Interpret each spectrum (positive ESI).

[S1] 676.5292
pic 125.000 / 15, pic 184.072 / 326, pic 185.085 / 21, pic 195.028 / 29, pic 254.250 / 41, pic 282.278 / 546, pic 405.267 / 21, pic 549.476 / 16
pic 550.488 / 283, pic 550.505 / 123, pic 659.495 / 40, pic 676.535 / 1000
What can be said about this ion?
Peaks explained: 659.495 C37H72O7P+, 282.278 C18H36NO+, 254.250 C16H32NO+, 184.072 C5H15NO4P+. Lipid: PC O-29:1 (C37H74NO7P, [M+H]+). Sum composition; the individual chains are not resolved. RT 5.7 min.

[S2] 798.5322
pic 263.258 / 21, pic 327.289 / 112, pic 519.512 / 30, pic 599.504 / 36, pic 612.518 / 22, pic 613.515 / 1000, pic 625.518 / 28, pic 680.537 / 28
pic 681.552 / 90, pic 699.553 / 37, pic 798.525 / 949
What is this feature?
Composition C43H77NO10P+; not identified further. Likely class: Glycerophospholipids. (p = 1.00). RT 5.7 min.

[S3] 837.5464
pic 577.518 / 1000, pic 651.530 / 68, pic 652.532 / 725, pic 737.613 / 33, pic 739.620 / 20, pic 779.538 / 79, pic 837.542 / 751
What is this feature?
Main product ions: 779.538 C41H80O11P+, 651.530 C36H76O7P+, 577.518 C37H69O4+. Likely formula C43H81O13P ([M+H]+, ion C43H82O13P+). Likely class: Glycerophospholipids. (p = 0.90). RT 5.7 min.

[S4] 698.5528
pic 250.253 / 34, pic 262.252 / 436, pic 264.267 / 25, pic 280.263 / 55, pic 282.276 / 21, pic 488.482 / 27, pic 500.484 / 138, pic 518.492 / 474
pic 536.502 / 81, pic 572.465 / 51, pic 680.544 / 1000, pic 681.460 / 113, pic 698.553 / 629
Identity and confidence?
Assigned ions: 680.544 C40H74NO7+, 518.492 C34H64NO2+, 500.484 C34H62NO+, 262.252 C18H32N+. Composition C40H76NO8+; not identified further. Likely class: Sphingolipids. (p = 1.00). RT 5.7 min.

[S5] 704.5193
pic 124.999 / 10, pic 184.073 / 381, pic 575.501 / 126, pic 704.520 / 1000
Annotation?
Fragments: 575.501 C37H67O4+, 184.073 C5H15NO4P+. Lipid: PC 30:1 (C38H74NO8P, [M+H]+). RT 5.7 min.

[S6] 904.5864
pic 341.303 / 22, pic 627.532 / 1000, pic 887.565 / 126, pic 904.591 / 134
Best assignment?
Main product ions: 887.565 C47H84O13P+, 627.532 C41H71O4+. Likely formula C47H83O13P ([M+NH4]+, ion C47H87NO13P+). Likely class: Glycerophospholipids. (p = 0.99). RT 5.7 min.

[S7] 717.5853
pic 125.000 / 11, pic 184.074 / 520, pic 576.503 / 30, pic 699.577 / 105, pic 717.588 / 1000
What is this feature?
Peaks explained: 699.577 C40H80N2O5P+, 184.074 C5H15NO4P+. SM 35:1;O2, C40H81N2O6P, [M+H]+; sphingomyelin by its class-specific fragments. RT 5.9 min.

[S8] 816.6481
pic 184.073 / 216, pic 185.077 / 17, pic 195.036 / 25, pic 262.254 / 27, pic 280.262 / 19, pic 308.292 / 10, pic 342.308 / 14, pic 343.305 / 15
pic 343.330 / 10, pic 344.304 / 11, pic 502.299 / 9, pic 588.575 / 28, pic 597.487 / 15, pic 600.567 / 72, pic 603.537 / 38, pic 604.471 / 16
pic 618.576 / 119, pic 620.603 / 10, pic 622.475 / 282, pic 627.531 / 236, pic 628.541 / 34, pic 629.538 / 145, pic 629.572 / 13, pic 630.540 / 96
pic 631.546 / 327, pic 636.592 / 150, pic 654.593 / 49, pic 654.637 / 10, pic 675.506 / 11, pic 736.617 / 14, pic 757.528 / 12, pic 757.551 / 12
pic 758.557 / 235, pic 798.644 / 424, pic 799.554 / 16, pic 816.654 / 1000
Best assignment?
Peaks explained: 798.644 C46H89NO7P+, 654.593 C40H81NO3P+, 636.592 C40H78NO4+, 622.475 C33H69NO7P+, 603.537 C39H71O4+, 184.073 C5H15NO4P+. Fragments are those of a phosphatidylcholine. Mass fits PC 38:1, C46H90NO8P, as [M+H]+. RT 5.9 min.

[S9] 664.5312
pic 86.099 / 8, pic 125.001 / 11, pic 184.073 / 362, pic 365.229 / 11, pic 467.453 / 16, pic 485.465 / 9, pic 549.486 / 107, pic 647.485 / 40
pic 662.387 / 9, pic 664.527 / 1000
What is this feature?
Assigned ions: 549.486 C35H65O4+, 184.073 C5H15NO4P+. Likely formula C36H74NO7P ([M+H]+, ion C36H75NO7P+). Likely class: Glycerophospholipids. (p = 0.97). RT 5.9 min.

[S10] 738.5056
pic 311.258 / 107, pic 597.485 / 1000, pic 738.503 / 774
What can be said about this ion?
PE 36:5, C41H72NO8P, [M+H]+; phosphatidylethanolamine by its class-specific fragments. RT 6.0 min.

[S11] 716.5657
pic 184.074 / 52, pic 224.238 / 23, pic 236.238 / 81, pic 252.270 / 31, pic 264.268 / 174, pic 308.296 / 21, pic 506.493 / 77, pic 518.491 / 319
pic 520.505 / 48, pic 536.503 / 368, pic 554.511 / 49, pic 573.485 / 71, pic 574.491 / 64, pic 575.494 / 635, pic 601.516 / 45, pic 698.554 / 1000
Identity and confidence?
Fragment formulas: 698.554 C40H76NO8+, 536.503 C34H66NO3+, 518.491 C34H64NO2+, 264.268 C18H34N+. [M+H]+ of HexCer 34:1;O3, C40H77NO9. (p = 0.91). RT 6.0 min.

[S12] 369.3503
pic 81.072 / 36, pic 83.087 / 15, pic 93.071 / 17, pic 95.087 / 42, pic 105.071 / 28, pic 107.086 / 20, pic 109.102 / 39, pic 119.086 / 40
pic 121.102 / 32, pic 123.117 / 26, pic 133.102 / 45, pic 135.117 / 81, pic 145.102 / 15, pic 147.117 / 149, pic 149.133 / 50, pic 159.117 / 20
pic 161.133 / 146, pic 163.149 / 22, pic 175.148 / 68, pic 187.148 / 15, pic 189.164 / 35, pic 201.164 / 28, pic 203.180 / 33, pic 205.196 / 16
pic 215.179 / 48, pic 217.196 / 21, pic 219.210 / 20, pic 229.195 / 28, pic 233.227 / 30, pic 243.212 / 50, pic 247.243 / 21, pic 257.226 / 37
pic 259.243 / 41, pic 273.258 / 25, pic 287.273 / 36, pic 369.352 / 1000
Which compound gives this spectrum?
Fragment formulas: 243.212 C18H27+, 175.148 C13H19+, 161.133 C12H17+, 149.133 C11H17+, 147.117 C11H15+, 135.117 C10H15+. Composition C27H45+; not identified further. Likely class: Steroids and steroid derivatives. (p = 1.00). RT 6.0 min.

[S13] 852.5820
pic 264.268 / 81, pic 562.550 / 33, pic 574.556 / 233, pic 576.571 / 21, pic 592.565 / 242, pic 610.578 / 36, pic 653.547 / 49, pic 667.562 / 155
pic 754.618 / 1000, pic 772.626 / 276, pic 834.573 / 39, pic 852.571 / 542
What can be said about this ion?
Fragments: 772.626 C44H86NO9+, 754.618 C44H84NO8+. Likely formula C44H85NO12S ([M+H]+, ion C44H86NO12S+). Likely class: Sphingolipids. (p = 0.97). RT 6.1 min.

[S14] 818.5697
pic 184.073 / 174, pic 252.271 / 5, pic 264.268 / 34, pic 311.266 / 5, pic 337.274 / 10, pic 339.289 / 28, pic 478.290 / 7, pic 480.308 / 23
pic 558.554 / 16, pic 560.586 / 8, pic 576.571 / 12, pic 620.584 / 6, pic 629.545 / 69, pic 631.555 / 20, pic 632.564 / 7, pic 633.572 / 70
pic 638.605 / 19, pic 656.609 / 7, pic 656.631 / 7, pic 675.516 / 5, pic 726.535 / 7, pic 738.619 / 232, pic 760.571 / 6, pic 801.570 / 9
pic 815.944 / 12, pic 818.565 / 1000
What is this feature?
Peaks explained: 339.289 C21H39O3+, 264.268 C18H34N+, 184.073 C5H15NO4P+. The ion is best explained as C47H81NO8P+. RT 6.1 min.

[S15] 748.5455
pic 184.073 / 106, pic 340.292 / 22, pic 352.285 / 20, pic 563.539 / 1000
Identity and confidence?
Fragment formulas: 563.539 C37H71O3+, 184.073 C5H15NO4P+. Likely formula C40H78NO9P ([M+H]+, ion C40H79NO9P+). Likely class: Glycerophospholipids. (p = 0.98). RT 6.1 min.

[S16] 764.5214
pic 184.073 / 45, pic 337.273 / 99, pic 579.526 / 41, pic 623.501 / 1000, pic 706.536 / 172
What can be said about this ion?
PE 38:6, C43H74NO8P, [M+H]+; phosphatidylethanolamine by its class-specific fragments. RT 6.1 min.

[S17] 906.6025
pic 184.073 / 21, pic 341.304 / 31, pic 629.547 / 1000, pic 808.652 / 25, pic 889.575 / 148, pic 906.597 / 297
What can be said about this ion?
Level 3: PI 38:3 | C47H85O13P | [M+NH4]+. RT 6.1 min.

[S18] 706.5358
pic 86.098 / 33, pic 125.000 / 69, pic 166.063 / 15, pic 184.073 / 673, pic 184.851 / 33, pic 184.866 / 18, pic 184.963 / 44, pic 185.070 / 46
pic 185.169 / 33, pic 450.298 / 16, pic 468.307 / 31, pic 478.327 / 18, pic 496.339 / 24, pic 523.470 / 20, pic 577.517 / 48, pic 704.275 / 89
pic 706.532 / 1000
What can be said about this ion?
Fragments: 577.517 C37H69O4+, 184.073 C5H15NO4P+, 125.000 C2H6O4P+. Lipid: PC 30:0 (C38H76NO8P, [M+H]+). RT 6.2 min.

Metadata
Organism: Mus musculus
Material: sciatic nerve
Genotype: wild type
Treatment: control diet
Strain: BTBR
Time: 36 weeks of age
Method: QTOF positive mode
Data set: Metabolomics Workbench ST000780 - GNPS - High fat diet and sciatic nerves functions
